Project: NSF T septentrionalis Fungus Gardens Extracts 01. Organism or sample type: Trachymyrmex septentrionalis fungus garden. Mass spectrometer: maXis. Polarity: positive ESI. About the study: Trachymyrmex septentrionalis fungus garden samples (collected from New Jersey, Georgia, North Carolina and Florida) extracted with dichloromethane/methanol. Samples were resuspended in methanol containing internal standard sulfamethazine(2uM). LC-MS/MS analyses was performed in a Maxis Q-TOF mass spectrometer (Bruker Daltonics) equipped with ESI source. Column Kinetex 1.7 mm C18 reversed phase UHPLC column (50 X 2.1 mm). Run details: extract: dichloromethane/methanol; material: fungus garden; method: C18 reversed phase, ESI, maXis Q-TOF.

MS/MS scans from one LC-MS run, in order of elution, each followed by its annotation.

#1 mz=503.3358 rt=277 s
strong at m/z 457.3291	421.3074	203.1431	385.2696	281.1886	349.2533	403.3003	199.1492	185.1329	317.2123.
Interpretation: Composition C30H47O6+; not identified further.
Peaks: 185.1329 C14H17+ | 203.1431 C14H19O+ | 281.1886 C20H25O+ | 317.2123 C20H29O3+ | 403.3003 C29H39O+ | 457.3291 C29H45O4+ (loss of CH2O2)
Candidates for C30H46O6 [M+H]+, with the chance of each: 16,23,29-trihydroxy-3-oxo-olean-12-en-28-oic acid, CC1(CO)CCC2(C(=O)O)C(O)CC3(C)C(=CCC4C5(C)CCC(=O)C(C)(CO)C5CCC43C)C2C1 (6%) | Medicagenic acid, CC1(C)CCC2(C(=O)O)CCC3(C)C(=CCC4C5(C)CC(O)C(O)C(C)(C(=O)O)C5CCC43C)C2C1 (4%) | other (90%)

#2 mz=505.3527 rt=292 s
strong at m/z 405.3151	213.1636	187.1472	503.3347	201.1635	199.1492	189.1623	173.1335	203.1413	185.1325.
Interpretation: C30H49O6+; most likely C30H48O6 as [M+H]+. No structure assigned.
Peaks: 185.1325 C14H17+ | 187.1472 C14H19+ | 201.1635 C15H21+ | 213.1636 C16H21+ | 405.3151 C29H41O+

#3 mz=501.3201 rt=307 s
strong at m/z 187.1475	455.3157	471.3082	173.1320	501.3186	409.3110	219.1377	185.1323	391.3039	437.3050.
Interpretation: Composition C30H45O6+; not identified further.
Peaks: 173.1320 C13H17+ | 185.1323 C14H17+ | 187.1475 C14H19+ | 219.1377 C14H19O2+ | 409.3110 C28H41O2+ (loss of C2H4O4) | 437.3050 C29H41O3+ (loss of CH2O2 + H2O) | 455.3157 C29H43O4+ (loss of CH2O2) | 471.3082 C29H43O5+ (loss of CH2O) | 501.3186 C30H45O6+ precursor

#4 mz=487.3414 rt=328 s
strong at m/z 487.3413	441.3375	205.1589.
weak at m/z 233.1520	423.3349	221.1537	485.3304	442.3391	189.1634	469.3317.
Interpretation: Composition C30H47O5+; not identified further.
Peaks: 189.1634 C14H21+ | 205.1589 C14H21O+ | 221.1537 C14H21O2+ | 441.3375 C29H45O3+ (loss of CH2O2) | 469.3317 C30H45O4+ (loss of H2O) | 487.3413 C30H47O5+ precursor

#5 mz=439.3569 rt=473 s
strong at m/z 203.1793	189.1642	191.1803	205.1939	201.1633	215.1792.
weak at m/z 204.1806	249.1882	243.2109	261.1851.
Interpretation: Composition C30H47O2+; not identified further. Likely class: Prenol lipids.
Peaks: 189.1642 C14H21+ | 201.1633 C15H21+ | 203.1793 C15H23+ | 205.1939 C15H25+ | 215.1792 C16H23+ | 243.2109 C18H27+ | 261.1851 C17H25O2+
